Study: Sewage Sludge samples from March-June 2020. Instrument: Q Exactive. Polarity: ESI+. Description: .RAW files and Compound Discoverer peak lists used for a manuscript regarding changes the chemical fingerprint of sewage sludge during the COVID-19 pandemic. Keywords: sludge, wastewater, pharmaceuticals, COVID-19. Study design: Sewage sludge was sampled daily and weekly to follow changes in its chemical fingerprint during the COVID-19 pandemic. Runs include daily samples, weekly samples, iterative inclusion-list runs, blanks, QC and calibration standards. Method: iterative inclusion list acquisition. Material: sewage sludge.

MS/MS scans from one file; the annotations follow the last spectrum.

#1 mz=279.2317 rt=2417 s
ions = {55.0552: (703, "C4H7+"), 67.0551: (9243, "C5H7+"), 69.0707: (848, "C5H9+"), 79.0549: (508, "C6H7+"), 81.0706: (10000, "C6H9+"), 83.0863: (584, "C6H11+"), 93.0704: (708, "C7H9+"), 95.0861: (8408, "C7H11+"), 97.1017: 321, 107.0858: (615, "C8H11+"), 109.1016: (5913, "C8H13+"), 119.0859: 264, 121.1014: (654, "C9H13+"), 123.1170: (3091, "C9H15+"), 131.0856: 329, 133.1013: (439, "C10H13+"), 135.1168: (509, "C10H15+"), 137.1325: (1125, "C10H17+"), 145.1010: 293, 159.1168: 361, 161.1320: 273, 173.1326: 275, 187.1481: 289, 209.1535: 310, 223.1690: 348, 243.2108: 311, 261.2211: 569, 279.2318: (5200, "C18H31O2+ precursor")}
#2 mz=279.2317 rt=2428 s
ions = {55.0552: (614, "C4H7+"), 67.0551: (9170, "C5H7+"), 69.0707: (820, "C5H9+"), 79.0549: (576, "C6H7+"), 81.0706: (9165, "C6H9+"), 83.0861: (622, "C6H11+"), 91.0549: 242, 93.0704: (690, "C7H9+"), 95.0860: (10000, "C7H11+"), 97.1017: 384, 107.0858: (605, "C8H11+"), 109.1015: (8008, "C8H13+"), 119.0858: 335, 121.1013: (681, "C9H13+"), 123.1170: (2976, "C9H15+"), 131.0860: 282, 133.1008: 359, 135.1170: (629, "C10H15+"), 137.1324: (696, "C10H17+"), 147.1168: 296, 149.1326: 325, 173.1318: 298, 187.1480: 274, 209.1545: 303, 223.1691: 250, 243.2108: (404, "C18H27+ (2 H2O lost)"), 261.2212: 612, 279.2316: (4119, "C18H31O2+ precursor")}
#3 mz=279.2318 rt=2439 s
ions = {55.0552: (641, "C4H7+"), 67.0551: (9370, "C5H7+"), 69.0708: (897, "C5H9+"), 79.0549: (671, "C6H7+"), 81.0706: (9893, "C6H9+"), 83.0862: (648, "C6H11+"), 93.0705: (752, "C7H9+"), 95.0861: (10000, "C7H11+"), 97.1017: (401, "C7H13+"), 107.0859: (792, "C8H11+"), 109.1016: (7847, "C8H13+"), 119.0861: (463, "C9H11+"), 121.1016: (793, "C9H13+"), 123.1170: (3491, "C9H15+"), 131.0855: 331, 133.1009: (485, "C10H13+"), 135.1168: (468, "C10H15+"), 137.1326: (1094, "C10H17+"), 147.1167: (436, "C11H15+"), 149.0232: 635, 149.1321: (417, "C11H17+"), 159.1173: 281, 161.1322: 350, 173.1323: 391, 209.1534: 396, 243.2113: (492, "C18H27+ (2 H2O lost)"), 261.2218: (654, "C18H29O+ (H2O lost)"), 279.2319: (5293, "C18H31O2+ precursor")}
#4 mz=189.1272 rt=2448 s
ions = {75.9183: 621, 92.0108: 498, 105.0704: (1105, "C8H9+ (C5H8O lost)"), 113.1166: 449, 119.0860: (1664, "C9H11+ (C4H6O lost)"), 131.0860: (574, "C10H11+ (C3H6O lost)"), 133.1017: (952, "C10H13+ (C3H4O lost)"), 143.0862: (1368, "C11H11+ (C2H6O lost)"), 145.1012: (968, "C11H13+ (C2H4O lost)"), 156.0940: (1442, "C12H12+•"), 160.1250: (3289, "C12H16+•"), 161.1327: (5674, "C12H17+ (CO lost)"), 170.7936: 697, 171.1169: (2927, "C13H15+ (H2O lost)"), 187.0926: 569, 189.1276: (10000, "C13H17O+ precursor")}
#5 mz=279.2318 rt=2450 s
ions = {55.0552: (706, "C4H7+"), 67.0551: (9722, "C5H7+"), 69.0707: (941, "C5H9+"), 79.0548: (769, "C6H7+"), 81.0706: (10000, "C6H9+"), 83.0863: (646, "C6H11+"), 93.0705: (994, "C7H9+"), 95.0861: (9380, "C7H11+"), 97.1016: (471, "C7H13+"), 107.0859: (775, "C8H11+"), 109.1016: (6748, "C8H13+"), 119.0859: (435, "C9H11+"), 121.1014: (911, "C9H13+"), 123.1170: (3723, "C9H15+"), 131.0855: (406, "C10H11+"), 133.1011: (411, "C10H13+"), 135.1172: (588, "C10H15+"), 137.1325: (1489, "C10H17+"), 145.1011: (429, "C11H13+"), 149.0234: 1027, 149.1325: (533, "C11H17+"), 151.1482: (476, "C11H19+"), 173.1320: 669, 209.1535: (484, "C13H21O2+ (C5H10 lost)"), 223.1690: 429, 243.2111: (623, "C18H27+ (2 H2O lost)"), 261.2208: 847, 279.2317: (6357, "C18H31O2+ precursor")}
#6 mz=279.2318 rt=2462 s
ions = {55.0552: (598, "C4H7+"), 67.0551: (10000, "C5H7+"), 69.0707: (889, "C5H9+"), 79.0551: (481, "C6H7+"), 81.0706: (9097, "C6H9+"), 83.0862: (630, "C6H11+"), 91.0548: 233, 93.0704: (625, "C7H9+"), 95.0861: (9546, "C7H11+"), 97.1017: (447, "C7H13+"), 107.0859: (486, "C8H11+"), 109.1016: (8452, "C8H13+"), 119.0862: 310, 121.1014: (602, "C9H13+"), 123.1170: (3391, "C9H15+"), 133.1014: 321, 135.1169: (460, "C10H15+"), 137.1324: (594, "C10H17+"), 147.1163: 298, 149.1324: 253, 159.1169: 232, 161.1320: 246, 173.1333: 260, 187.1478: 237, 223.1685: 280, 243.2102: 219, 261.2218: (617, "C18H29O+ (H2O lost)"), 279.2316: (4612, "C18H31O2+ precursor")}
#7 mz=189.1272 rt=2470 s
ions = {75.9174: 111, 91.0549: (177, "C7H7+ (C6H10O lost)"), 92.0126: 150, 105.0703: (757, "C8H9+ (C5H8O lost)"), 107.0855: (163, "C8H11+ (C5H6O lost)"), 119.0856: (1145, "C9H11+ (C4H6O lost)"), 128.0623: 169, 129.0700: (380, "C10H9+ (C3H8O lost)"), 131.0857: (356, "C10H11+ (C3H6O lost)"), 133.1015: (750, "C10H13+ (C3H4O lost)"), 143.0856: (1498, "C11H11+ (C2H6O lost)"), 145.1010: (610, "C11H13+ (C2H4O lost)"), 146.1092: 169, 147.1169: (1522, "C11H15+ (C2H2O lost)"), 156.0935: (1182, "C12H12+•"), 159.1166: (401, "C12H15+ (CH2O lost)"), 160.1248: (1891, "C12H16+•"), 161.0959: (178, "C11H13O+ (C2H4 lost)"), 161.1325: (3889, "C12H17+ (CO lost)"), 171.1167: (2128, "C13H15+ (H2O lost)"), 189.1273: (10000, "C13H17O+ precursor")}
#8 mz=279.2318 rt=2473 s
ions = {55.0552: (567, "C4H7+"), 57.0708: 321, 67.0551: (8887, "C5H7+"), 69.0707: (1057, "C5H9+"), 79.0550: (860, "C6H7+"), 81.0706: (9663, "C6H9+"), 83.0863: (760, "C6H11+"), 93.0707: (1109, "C7H9+"), 95.0861: (10000, "C7H11+"), 97.1020: 351, 107.0861: (765, "C8H11+"), 109.1016: (8057, "C8H13+"), 119.0860: 288, 121.1015: (599, "C9H13+"), 123.1171: (3704, "C9H15+"), 135.1167: 328, 137.1326: (854, "C10H17+"), 148.9903: 1313, 149.0233: 1066, 149.1328: 283, 151.1484: 343, 173.1327: 386, 195.1379: (443, "C12H19O2+ (C6H12 lost)"), 209.1530: 421, 223.1697: 326, 243.2101: 347, 261.2214: (631, "C18H29O+ (H2O lost)"), 279.2319: (5381, "C18H31O2+ precursor")}
#9 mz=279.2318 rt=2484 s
ions = {55.0552: (1018, "C4H7+"), 67.0551: (8970, "C5H7+"), 69.0708: (709, "C5H9+"), 79.0548: (822, "C6H7+"), 81.0706: (10000, "C6H9+"), 83.0500: (508, "C5H7O+"), 91.9698: 411, 93.0704: (927, "C7H9+"), 95.0861: (9419, "C7H11+"), 107.0860: (737, "C8H11+"), 109.1016: (5884, "C8H13+"), 117.0708: (510, "C9H9+"), 121.1016: (1028, "C9H13+"), 123.1171: (3083, "C9H15+"), 131.0861: (575, "C10H11+"), 135.1174: (743, "C10H15+"), 137.1327: (1047, "C10H17+"), 145.1024: (592, "C11H13+"), 148.9894: 501, 149.0237: 2275, 149.1326: (708, "C11H17+"), 151.1481: (631, "C11H19+"), 173.1336: 582, 219.2112: (611, "C16H27+ (C2H4O2 lost)"), 261.2210: 799, 279.2318: (4783, "C18H31O2+ precursor")}
#10 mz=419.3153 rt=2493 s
ions = {57.0709: (5728, "C4H9+"), 71.0864: (10000, "C5H11+"), 85.1020: (5161, "C6H13+"), 92.0089: 626, 149.0236: (8560, "C8H5O3+"), 293.1786: 593, 378.7754: 619, 390.3007: 786}
#11 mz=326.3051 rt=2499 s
ions = {62.0610: (10000, "C2H8NO+"), 69.0709: (646, "C5H9+"), 75.8966: 473, 75.9180: 678, 75.9741: 648, 83.0864: (939, "C6H11+"), 92.0115: 718, 307.3458: 609, 315.2639: 665, 326.3064: (4673, "C20H40NO2+ precursor")}
#12 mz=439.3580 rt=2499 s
ions = {57.0709: (3296, "C4H9+"), 58.0741: 752, 71.0864: (3240, "C5H11+"), 72.0897: 927, 85.1018: (1764, "C6H13+"), 89.0603: 10000, 90.0637: 2087, 95.0861: (1389, "C7H11+"), 107.0862: (815, "C8H11+"), 109.1015: (1107, "C8H13+"), 119.0860: (731, "C9H11+"), 121.1019: (857, "C9H13+"), 133.0861: 3762, 133.1015: (631, "C10H13+"), 134.0893: 1372, 135.1167: (848, "C10H15+"), 147.1170: (622, "C11H15+"), 149.1327: (640, "C11H17+"), 163.1485: (622, "C12H19+"), 177.1121: 741, 189.1640: (2345, "C14H21+"), 191.1792: (2717, "C14H23+"), 203.1795: (3608, "C15H23+"), 205.1956: (746, "C15H25+"), 239.1495: 657, 249.1851: (669, "C16H25O2+"), 422.3555: (8608, "C30H46O+•"), 439.3538: (2255, "C30H47O2+ precursor")}

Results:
1 (279.2317): Ion formula C18H31O2+; adduct and structure open.
2 (279.2317): Ion formula C18H31O2+; adduct and structure open. Confidence 1.00.
3 (279.2318): Ion formula C18H31O2+; adduct and structure open. Confidence 1.00.
4 (189.1272): Ion formula C13H17O+; adduct and structure open. Confidence 1.00.
5 (279.2318): Ion formula C18H31O2+; adduct and structure open. Confidence 1.00.
6 (279.2318): Ion formula C18H31O2+; adduct and structure open.
7 (189.1272): Ion formula C13H17O+; adduct and structure open. Confidence 1.00.
8 (279.2318): Ion formula C18H31O2+; adduct and structure open. Likely class: Fatty Acyls. Confidence 1.00.
9 (279.2318): Ion formula C18H31O2+; adduct and structure open. Possibly formed in the source.
10 (419.3153): [M+H]+ of Diisononyl phthalate (C26H42O4); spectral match. CC(C)CCCCCCOC(=O)c1ccccc1C(=O)OCCCCCCC(C)C Isomers are not excluded.
11 (326.3051): N-acylethanolamine; NAE 18:1; C20H39NO2; [M+H]+.
12 (439.3580): Ion formula C30H47O2+; adduct and structure open. Likely class: Prenol lipids. Confidence 1.00.
